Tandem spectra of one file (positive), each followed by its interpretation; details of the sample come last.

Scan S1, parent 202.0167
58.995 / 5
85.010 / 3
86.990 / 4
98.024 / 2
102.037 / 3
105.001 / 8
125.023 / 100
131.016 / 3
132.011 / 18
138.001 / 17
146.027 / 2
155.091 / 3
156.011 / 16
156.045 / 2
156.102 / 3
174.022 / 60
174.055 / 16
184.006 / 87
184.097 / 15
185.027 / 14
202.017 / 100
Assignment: Composition C7H8NO4S+; not identified further. Estimated probability 0.97. Retention 442 s.

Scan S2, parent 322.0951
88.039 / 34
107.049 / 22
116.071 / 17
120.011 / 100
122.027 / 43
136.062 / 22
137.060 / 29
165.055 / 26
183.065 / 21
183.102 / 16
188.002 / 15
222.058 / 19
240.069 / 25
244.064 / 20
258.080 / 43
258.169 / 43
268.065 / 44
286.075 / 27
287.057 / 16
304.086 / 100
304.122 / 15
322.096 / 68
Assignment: Composition C12H20NO7S+; not identified further. Estimated probability 0.92. Retention 446 s.

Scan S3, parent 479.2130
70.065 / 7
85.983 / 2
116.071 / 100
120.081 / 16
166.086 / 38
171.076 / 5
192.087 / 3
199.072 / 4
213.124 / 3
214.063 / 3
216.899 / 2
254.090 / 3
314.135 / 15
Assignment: C22H31N4O8+; most likely C22H30N4O8 as [M+H]+. No structure assigned. Likely class: Polypeptides. Estimated probability 0.99. Retention 440 s.

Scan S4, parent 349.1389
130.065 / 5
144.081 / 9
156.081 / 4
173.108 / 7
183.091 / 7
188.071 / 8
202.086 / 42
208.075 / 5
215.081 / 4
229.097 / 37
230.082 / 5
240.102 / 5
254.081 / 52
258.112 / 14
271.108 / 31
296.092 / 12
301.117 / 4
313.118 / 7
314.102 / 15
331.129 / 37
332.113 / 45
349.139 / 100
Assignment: C17H21N2O6+; most likely C17H20N2O6 as [M+H]+. No structure assigned. Estimated probability 0.84. Retention 437 s.
Ranked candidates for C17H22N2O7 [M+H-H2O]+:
Tryptophan 2-C-mannoside, NC(Cc1c(C2OC(CO)C(O)C(O)C2O)[nH]c2ccccc12)C(=O)O: 16%
1-beta-D-Glucopyranosyl-L-tryptophan, NC(Cc1cn(C2OC(CO)C(O)C(O)C2O)c2ccccc12)C(=O)O: 5%
none of these: 79%

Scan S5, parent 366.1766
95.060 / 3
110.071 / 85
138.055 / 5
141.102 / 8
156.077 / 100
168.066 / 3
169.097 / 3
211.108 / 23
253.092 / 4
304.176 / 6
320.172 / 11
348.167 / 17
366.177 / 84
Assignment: C16H24N5O5+; most likely C16H23N5O5 as [M+H]+. No structure assigned. Estimated probability 0.95. Retention 442 s.

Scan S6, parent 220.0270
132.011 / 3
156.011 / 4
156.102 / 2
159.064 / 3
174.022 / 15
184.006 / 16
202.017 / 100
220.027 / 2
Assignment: C7H10NO5S+; most likely C7H9NO5S as [M+H]+. No structure assigned. Estimated probability 0.70. Retention 442 s.
Ranked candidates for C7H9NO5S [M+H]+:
O=C(O)CC1SCC(C(=O)O)NC1=O (in silico): 9%
O=C(O)C=CC(=O)NC(CS)C(=O)O (in silico): 4%
none of these: 87%

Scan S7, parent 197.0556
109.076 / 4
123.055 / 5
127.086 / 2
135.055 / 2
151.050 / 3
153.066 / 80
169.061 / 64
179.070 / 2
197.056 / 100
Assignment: C8H9N2O4+; most likely C8H8N2O4 as [M+H]+. No structure assigned. Estimated probability 0.91. Retention 438 s.

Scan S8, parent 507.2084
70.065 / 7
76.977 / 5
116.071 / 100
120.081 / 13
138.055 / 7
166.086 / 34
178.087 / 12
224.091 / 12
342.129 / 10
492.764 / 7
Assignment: C23H31N4O9+; most likely C23H30N4O9 as [M+H]+. No structure assigned. Estimated probability 0.95. Retention 448 s.
Ranked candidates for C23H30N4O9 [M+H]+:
NC(CCC(=O)O)C(=O)NC(CC(=O)O)C(=O)NC(Cc1ccccc1)C(=O)N1CCCC1C(=O)O (in silico): 20%
none of these: 80%

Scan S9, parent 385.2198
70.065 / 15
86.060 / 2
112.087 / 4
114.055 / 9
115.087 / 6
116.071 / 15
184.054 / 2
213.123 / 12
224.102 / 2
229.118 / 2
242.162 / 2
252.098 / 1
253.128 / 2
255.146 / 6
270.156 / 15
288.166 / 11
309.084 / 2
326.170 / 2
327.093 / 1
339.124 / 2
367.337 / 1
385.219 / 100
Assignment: C16H29N6O5+; most likely C16H28N6O5 as [M+H]+. No structure assigned. Estimated probability 0.99. Retention 443 s.

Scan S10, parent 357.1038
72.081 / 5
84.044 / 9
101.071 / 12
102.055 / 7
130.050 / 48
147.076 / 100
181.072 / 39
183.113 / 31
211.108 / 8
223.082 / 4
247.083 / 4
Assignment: Formula C13H16N4O8 ([M+H]+), rings plus double bonds: 8. No structure assigned. Retention 454 s.

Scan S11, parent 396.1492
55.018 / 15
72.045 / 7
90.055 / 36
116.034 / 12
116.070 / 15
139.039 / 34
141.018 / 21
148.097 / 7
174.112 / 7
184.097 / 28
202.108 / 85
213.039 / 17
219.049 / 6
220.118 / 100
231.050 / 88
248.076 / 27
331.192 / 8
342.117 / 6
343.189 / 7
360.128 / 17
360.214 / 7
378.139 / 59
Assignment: C15H26NO11+; most likely C15H25NO11 as [M+H]+. No structure assigned. Likely class: Organooxygen compounds. Estimated probability 0.98. Retention 438 s.

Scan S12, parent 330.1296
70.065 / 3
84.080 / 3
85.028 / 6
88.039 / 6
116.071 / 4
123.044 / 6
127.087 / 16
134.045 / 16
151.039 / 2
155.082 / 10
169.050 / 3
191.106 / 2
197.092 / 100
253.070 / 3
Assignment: C13H20N3O7+; most likely C13H19N3O7 as [M+H]+. No structure assigned. Estimated probability 0.93. Retention 447 s.
Ranked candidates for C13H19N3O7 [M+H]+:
CC(C)C1N=C(O)C(CC(=O)NC(CC(=O)O)C(=O)O)N=C1O (in silico): 10%
none of these: 90%

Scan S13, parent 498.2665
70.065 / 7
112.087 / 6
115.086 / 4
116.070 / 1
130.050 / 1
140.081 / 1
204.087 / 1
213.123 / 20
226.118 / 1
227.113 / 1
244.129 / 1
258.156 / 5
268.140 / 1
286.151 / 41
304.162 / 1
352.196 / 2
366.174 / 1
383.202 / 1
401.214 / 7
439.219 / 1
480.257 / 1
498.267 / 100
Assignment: C21H36N7O7+; most likely C21H35N7O7 as [M+H]+. No structure assigned. Likely class: Polypeptides. Estimated probability 1.00. Retention 448 s.

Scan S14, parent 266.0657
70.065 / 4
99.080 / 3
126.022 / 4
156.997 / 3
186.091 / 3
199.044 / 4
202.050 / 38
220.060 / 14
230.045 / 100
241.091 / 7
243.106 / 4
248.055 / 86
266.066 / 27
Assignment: C12H12NO6+; most likely C12H11NO6 as [M+H]+. No structure assigned. Estimated probability 0.70. Retention 455 s.
Ranked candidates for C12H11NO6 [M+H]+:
2-(1-hydroxy-3-oxo-1H-isoindol-2-yl)butanedioic acid, O=C(O)CC(C(=O)O)N1C(=O)c2ccccc2C1O: 9%
4-(2,3-dioxo-1H-indol-5-yl)-3,4-dihydroxybutanoic acid, O=C(O)CC(O)C(O)c1ccc2c(c1)C(=O)C(=O)N2: 3%
none of these: 88%

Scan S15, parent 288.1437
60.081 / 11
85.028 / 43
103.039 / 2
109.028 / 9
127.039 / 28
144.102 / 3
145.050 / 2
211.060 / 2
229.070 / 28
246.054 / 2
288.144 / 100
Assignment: Composition C13H22NO6+; not identified further. Estimated probability 1.00. Retention 447 s.

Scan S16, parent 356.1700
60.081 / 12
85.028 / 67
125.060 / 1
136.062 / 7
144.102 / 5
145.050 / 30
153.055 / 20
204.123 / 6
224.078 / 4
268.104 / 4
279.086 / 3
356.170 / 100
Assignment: Composition C17H26NO7+; not identified further. Estimated probability 0.95. Retention 453 s.

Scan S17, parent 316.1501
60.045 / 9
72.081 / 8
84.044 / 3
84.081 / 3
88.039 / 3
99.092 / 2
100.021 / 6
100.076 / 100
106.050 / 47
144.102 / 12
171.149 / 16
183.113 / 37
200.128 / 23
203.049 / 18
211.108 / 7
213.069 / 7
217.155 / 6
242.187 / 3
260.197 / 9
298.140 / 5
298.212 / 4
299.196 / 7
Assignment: Tentative composition C13H22N3O6+. Estimated probability 0.89. Retention 451 s.

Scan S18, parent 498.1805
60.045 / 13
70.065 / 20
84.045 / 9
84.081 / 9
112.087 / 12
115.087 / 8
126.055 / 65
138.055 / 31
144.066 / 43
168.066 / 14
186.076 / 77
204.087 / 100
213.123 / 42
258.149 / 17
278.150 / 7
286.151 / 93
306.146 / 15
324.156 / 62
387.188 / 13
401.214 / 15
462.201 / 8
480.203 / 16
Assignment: Composition C19H32NO14+; not identified further. Estimated probability 0.91. Retention 446 s.

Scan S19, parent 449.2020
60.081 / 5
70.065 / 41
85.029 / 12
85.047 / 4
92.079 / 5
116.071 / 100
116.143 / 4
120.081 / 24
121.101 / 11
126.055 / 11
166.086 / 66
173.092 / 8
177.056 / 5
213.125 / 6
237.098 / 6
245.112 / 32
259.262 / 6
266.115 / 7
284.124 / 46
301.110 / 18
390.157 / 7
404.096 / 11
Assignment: C21H29N4O7+; most likely C21H28N4O7 as [M+H]+. No structure assigned. Estimated probability 0.94. Retention 447 s.

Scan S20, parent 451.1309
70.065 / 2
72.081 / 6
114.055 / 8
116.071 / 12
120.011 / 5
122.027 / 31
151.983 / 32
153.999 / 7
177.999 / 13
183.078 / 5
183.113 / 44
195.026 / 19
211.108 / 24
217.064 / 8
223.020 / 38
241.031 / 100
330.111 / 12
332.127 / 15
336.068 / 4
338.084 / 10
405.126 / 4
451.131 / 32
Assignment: C16H27N4O7S2+; most likely C16H26N4O7S2 as [M+H]+. No structure assigned. Estimated probability 0.95. Retention 442 s.
Ranked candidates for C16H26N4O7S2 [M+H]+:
CC(C)C(NC(=O)C1CCC(=O)N1)C(=O)NC(CSSCC(N)C(=O)O)C(=O)O (in silico): 17%
none of these: 83%

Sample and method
Organism: Homo sapiens
Preparation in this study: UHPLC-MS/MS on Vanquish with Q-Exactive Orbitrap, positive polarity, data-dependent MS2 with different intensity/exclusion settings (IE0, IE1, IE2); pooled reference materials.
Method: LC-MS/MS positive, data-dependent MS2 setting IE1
Material: meconium
Project: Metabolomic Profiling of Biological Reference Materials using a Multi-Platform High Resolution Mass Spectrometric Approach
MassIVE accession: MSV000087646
